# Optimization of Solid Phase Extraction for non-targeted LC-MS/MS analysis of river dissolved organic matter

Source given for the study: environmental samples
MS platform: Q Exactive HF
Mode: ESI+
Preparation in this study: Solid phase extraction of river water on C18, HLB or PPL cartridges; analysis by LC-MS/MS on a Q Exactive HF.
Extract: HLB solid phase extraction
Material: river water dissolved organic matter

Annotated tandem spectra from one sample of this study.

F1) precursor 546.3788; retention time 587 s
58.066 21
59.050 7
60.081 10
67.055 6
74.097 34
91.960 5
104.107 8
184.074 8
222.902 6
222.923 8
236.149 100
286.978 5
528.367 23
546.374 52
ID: No annotation.

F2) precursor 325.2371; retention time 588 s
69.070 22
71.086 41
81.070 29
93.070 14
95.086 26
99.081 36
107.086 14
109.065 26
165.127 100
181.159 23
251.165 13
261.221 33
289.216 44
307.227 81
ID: Likely formula C19H32O4 ([M+H]+, ion C19H33O4+). Confidence 0.94.

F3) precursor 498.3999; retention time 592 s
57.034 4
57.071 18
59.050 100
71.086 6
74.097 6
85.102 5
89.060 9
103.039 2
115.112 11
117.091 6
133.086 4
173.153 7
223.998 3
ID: Peaks explained: 115.112 C7H15O+, 59.050 C3H7O+, 57.071 C4H9+. Likely formula C25H52O8 ([M+NH4]+, ion C25H56NO8+). Likely class: Organooxygen compounds. Confidence 0.96.
Candidates for C25H52O8 [M+NH4]+, with the chance of each: CCCCOCC(C)OCC(C)OCC(C)OCC(C)OCC(C)OCC(C)OCC(C)O 36%; CCCCOC(C)COC(C)COC(C)COC(C)COC(C)COC(C)COC(C)CO 7%; CCC(C)OCC(C)OCC(C)OCC(C)OCC(C)OCC(C)OCC(C)OCC(C)O 5%; CC(C)COC(C)COC(C)COC(C)COC(C)COC(C)COC(C)COC(C)CO 4%; something else 48%

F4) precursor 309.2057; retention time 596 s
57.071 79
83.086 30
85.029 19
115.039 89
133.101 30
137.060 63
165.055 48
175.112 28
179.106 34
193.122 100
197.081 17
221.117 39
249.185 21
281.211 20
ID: Ion formula C18H29O4+; adduct and structure open. Confidence 1.00.

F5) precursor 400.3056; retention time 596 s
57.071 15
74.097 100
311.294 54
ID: Ion formula probably C22H42NO5+. Confidence 0.83.
Candidates for C22H41NO5 [M+H]+, with the chance of each: 2-[carboxymethyl(octadecanoyl)amino]acetic acid, CCCCCCCCCCCCCCCCCC(=O)N(CC(=O)O)CC(=O)O 24%; something else 76%

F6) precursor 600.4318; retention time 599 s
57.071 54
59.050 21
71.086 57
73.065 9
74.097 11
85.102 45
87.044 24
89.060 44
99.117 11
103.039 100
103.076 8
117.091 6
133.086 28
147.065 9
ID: Peaks explained: 103.039 C4H7O3+, 85.102 C6H13+, 71.086 C5H11+, 57.071 C4H9+. Likely formula C29H58O11 ([M+NH4]+, ion C29H62NO11+). Confidence 0.99.
Candidates for C29H58O11 [M+NH4]+, with the chance of each: CCCCCCCCCCCOCCOCCOCCOCCOCCOCCOCCOCCOCC(=O)O (in silico) 19%; something else 81%

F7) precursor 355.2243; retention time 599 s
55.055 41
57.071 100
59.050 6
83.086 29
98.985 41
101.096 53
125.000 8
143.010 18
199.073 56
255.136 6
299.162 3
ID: Likely formula C16H35O6P ([M+H]+, ion C16H36O6P+). Confidence 0.95.
Candidates for C16H35O6P [M+H]+, with the chance of each: CCCCOCCOP(=O)(OCCCC)OCCOCCCC (in silico) 22%; something else 78%

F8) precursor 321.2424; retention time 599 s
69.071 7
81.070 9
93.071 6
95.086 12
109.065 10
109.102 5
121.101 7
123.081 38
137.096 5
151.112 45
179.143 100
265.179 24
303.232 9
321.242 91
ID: Ion formula C20H33O3+; adduct and structure open. Confidence 1.00.

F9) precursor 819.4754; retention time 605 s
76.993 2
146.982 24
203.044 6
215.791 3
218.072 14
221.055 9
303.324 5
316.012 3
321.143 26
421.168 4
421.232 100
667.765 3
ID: Ion formula C36H78NaO14P2+; adduct and structure open. Confidence 0.99.

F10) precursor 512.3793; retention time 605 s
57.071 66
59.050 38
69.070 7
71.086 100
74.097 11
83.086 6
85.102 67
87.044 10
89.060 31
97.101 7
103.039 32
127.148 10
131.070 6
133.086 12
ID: Likely formula C25H50O9 ([M+NH4]+, ion C25H54NO9+). Confidence 0.98.

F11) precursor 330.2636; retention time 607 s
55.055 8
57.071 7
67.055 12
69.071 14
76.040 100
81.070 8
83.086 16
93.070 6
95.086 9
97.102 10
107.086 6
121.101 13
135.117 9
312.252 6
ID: [M+H]+, C18H35NO4, CCCCCCCCCCCCCC(O)CC(=O)NCC(=O)O, 3-hydroxyhexadecanoyl glycine [level 2] Chain isomers are possible.

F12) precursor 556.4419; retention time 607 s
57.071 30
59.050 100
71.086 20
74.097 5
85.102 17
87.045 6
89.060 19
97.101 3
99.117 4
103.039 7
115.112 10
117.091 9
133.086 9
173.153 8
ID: Fragments: 71.086 C5H11+, 59.050 C3H7O+, 57.071 C4H9+. Likely formula C28H58O9 ([M+NH4]+, ion C28H62NO9+). Confidence 0.94.
Candidates for C28H58O9 [M+NH4]+, with the chance of each: CCCCOCC(C)OCC(C)OCC(C)OCC(C)OCC(C)OCC(C)OCC(C)OCC(C)O 49%; CCCCOC(C)COC(C)COC(C)COC(C)COC(C)COC(C)COC(C)COC(C)CO 8%; something else 43%

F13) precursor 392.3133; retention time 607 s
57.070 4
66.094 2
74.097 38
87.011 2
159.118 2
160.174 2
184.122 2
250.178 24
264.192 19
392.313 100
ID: Ion formula C22H43NNaO3+; adduct and structure open. Another ion of the same compound would help confirm this. Confidence 0.98.

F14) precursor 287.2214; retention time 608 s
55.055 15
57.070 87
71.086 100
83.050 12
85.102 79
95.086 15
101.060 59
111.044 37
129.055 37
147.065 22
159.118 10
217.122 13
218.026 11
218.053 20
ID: Likely formula C16H30O4 ([M+H]+, ion C16H31O4+). Confidence 0.97.

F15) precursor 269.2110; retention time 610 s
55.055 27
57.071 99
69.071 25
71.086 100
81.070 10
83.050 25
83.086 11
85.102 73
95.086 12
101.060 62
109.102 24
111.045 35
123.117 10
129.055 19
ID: Fragment formulas: 111.045 C6H7O2+, 101.060 C5H9O2+, 85.102 C6H13+, 71.086 C5H11+, 57.071 C4H9+, 55.055 C4H7+. Ion formula C16H29O3+; adduct and structure open. Confidence 0.99.

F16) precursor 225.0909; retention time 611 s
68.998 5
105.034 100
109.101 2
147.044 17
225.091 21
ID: Ion formula C15H13O2+; adduct and structure open. Confidence 1.00.

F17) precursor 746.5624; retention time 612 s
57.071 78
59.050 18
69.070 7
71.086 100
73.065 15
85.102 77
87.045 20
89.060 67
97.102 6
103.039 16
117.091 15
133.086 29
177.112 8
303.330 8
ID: Likely formula C37H76O13 ([M+NH4]+, ion C37H80NO13+). Likely class: Organooxygen compounds. Confidence 0.95.
Candidates for C37H76O13 [M+NH4]+, with the chance of each: CCCCCCCCCCCCCOCCOCCOCCOCCOCCOCCOCCOCCOCCOCCOCCOCCO 30%; CC(C)CCCCCCCCCCOCCOCCOCCOCCOCCOCCOCCOCCOCCOCCOCCOCCO 6%; something else 64%

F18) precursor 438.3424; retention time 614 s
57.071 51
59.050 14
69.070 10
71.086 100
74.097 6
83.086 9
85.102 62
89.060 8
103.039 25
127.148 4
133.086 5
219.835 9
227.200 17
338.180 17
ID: Likely formula C22H44O7 ([M+NH4]+, ion C22H48NO7+). Confidence 0.97.

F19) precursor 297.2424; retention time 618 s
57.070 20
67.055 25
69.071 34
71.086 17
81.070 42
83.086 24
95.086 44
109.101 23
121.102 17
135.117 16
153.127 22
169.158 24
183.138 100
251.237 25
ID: Ion formula C18H33O3+; adduct and structure open. Confidence 1.00.

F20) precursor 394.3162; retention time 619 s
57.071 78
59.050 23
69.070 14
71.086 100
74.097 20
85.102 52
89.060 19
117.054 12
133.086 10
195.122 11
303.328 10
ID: Ion formula C20H44NO6+; adduct and structure open. Confidence 0.98.

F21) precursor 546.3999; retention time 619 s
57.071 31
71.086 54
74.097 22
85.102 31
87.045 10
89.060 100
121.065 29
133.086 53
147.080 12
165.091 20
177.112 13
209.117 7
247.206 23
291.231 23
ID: Assigned ions: 291.231 C19H31O2+, 247.206 C17H27O+, 121.065 C8H9O+, 85.102 C6H13+, 71.086 C5H11+, 57.071 C4H9+. Ion formula C29H56NO8+; adduct and structure open. Likely class: Phenol ethers. Confidence 1.00.

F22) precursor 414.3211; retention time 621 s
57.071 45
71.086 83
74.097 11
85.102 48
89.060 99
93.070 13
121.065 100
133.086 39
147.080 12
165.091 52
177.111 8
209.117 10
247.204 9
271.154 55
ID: Peaks explained: 271.154 C14H23O5+, 165.091 C10H13O2+, 121.065 C8H9O+, 85.102 C6H13+, 71.086 C5H11+, 57.071 C4H9+. Ion formula C23H44NO5+; adduct and structure open. Confidence 1.00.

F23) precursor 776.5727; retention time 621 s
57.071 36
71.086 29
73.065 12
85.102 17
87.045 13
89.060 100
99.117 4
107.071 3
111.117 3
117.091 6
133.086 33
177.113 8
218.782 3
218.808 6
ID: Fragments: 89.060 C4H9O2+, 57.071 C4H9+. Likely formula C38H78O14 ([M+NH4]+, ion C38H82NO14+). Confidence 0.93.
Candidates for C38H78O14 [M+NH4]+, with the chance of each: CCCCCCCCCCCCOCCOCCOCCOCCOCCOCCOCCOCCOCCOCCOCCOCCOCCO 47%; something else 53%

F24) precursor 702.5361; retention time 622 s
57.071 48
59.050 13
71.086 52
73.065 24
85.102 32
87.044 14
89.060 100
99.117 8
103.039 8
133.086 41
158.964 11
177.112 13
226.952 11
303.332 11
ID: Likely formula C35H72O12 ([M+NH4]+, ion C35H76NO12+). Likely class: Organooxygen compounds. Confidence 0.93.
Candidates for C35H72O12 [M+NH4]+, with the chance of each: CCCCCCCCCCCCCOCCOCCOCCOCCOCCOCCOCCOCCOCCOCCOCCO 30%; CC(C)CCCCCCCCCCOCCOCCOCCOCCOCCOCCOCCOCCOCCOCCOCCO 8%; something else 62%

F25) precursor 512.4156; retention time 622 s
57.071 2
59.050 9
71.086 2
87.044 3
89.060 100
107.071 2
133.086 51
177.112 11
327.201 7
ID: Likely formula C26H54O8 ([M+NH4]+, ion C26H58NO8+). Confidence 0.95.
Candidates for C26H54O8 [M+NH4]+, with the chance of each: Dodecylheptaglycol, CCCCCCCCCCCCOCCOCCOCCOCCOCCOCCOCCO 30%; CCCCCCCCCCC(C)OCCOCCOCCOCCOCCOCCOCCO (in silico) 5%; something else 65%

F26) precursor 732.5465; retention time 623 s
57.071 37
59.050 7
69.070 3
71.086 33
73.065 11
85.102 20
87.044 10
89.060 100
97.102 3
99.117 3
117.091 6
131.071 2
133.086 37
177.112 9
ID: Likely formula C36H74O13 ([M+NH4]+, ion C36H78NO13+). Likely class: Organooxygen compounds. Confidence 0.90.
Candidates for C36H74O13 [M+NH4]+, with the chance of each: CCCCCCCCCCCCOCCOCCOCCOCCOCCOCCOCCOCCOCCOCCOCCOCCO 46%; something else 54%

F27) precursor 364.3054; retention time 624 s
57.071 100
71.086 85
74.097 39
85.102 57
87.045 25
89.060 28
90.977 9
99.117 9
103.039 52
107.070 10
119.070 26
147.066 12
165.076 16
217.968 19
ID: Assigned ions: 103.039 C4H7O3+, 85.102 C6H13+, 71.086 C5H11+, 57.071 C4H9+. Ion formula C19H42NO5+; adduct and structure open. Confidence 0.99.

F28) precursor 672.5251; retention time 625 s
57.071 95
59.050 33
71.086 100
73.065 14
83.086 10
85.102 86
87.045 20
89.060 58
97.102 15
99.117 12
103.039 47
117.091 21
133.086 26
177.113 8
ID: Likely formula C34H70O11 ([M+NH4]+, ion C34H74NO11+). Confidence 0.94.
Candidates for C34H70O11 [M+NH4]+, with the chance of each: CCCCCCCCCCOCC(C)OCC(C)OCC(C)OCC(C)OCCOCCOCCOCCOCCOCCO (in silico) 15%; something else 85%

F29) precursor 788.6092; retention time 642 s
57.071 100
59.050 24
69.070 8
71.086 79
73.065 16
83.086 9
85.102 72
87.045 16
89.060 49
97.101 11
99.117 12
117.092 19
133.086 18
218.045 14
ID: Main product ions: 89.060 C4H9O2+, 85.102 C6H13+, 71.086 C5H11+, 57.071 C4H9+. Likely formula C40H82O13 ([M+NH4]+, ion C40H86NO13+). Confidence 0.93.
Candidates for C40H82O13 [M+NH4]+, with the chance of each: CCCCCCCCCCCCOCC(C)OCC(C)OCC(C)OCC(C)OCCOCCOCCOCCOCCOCCOCCOCCO (in silico) 17%; CCCCCCCCCCCCCCCCOCCOCCOCCOCCOCCOCCOCCOCCOCCOCCOCCOCCO 3%; something else 80%

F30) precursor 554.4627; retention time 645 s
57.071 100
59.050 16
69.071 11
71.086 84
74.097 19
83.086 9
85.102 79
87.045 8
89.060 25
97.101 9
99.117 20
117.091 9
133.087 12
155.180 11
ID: Likely formula C29H60O8 ([M+NH4]+, ion C29H64NO8+). Confidence 0.99.
Candidates for C29H60O8 [M+NH4]+, with the chance of each: CCCCCCCCCCCCOCC(C)OCC(C)OCC(C)OCCOCCOCCOCCO 24%; CCCCCCCCCCCCCOCC(C)OCC(C)OCCOCCOCCOCCOCCO 8%; CCCCCCCCCCCCCCOCC(C)OCCOCCOCCOCCOCCOCCO 6%; CCCCCCCCCCCCCCCOCCOCCOCCOCCOCCOCCOCCO 6%; CCCCCCCCCCCOCC(C)OCC(C)OCC(C)OCC(C)OCCOCCOCCO (in silico) 4%; something else 52%
